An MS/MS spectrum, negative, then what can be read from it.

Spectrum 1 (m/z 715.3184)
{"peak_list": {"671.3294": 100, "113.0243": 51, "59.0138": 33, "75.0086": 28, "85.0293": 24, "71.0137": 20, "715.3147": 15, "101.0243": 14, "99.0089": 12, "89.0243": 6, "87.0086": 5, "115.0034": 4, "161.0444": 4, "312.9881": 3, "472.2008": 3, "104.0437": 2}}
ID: C34H51O16-; most likely C34H52O16 as [M-H]-. No structure assigned. CE 27.5.
Peak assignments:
59.0138: C2H3O2-
71.0137: C3H3O2-
75.0086: C2H3O3-
85.0293: C4H5O2-
87.0086: C3H3O3-
89.0243: C3H5O3-
99.0089: C4H3O3-
101.0243: C4H5O3-
113.0243: C5H5O3-
671.3294: C33H51O14- (CO2 lost)
715.3147: C34H51O16- precursor

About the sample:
Source given for the study: Selaginella moellendorffii
MS platform: Q Exactive
Data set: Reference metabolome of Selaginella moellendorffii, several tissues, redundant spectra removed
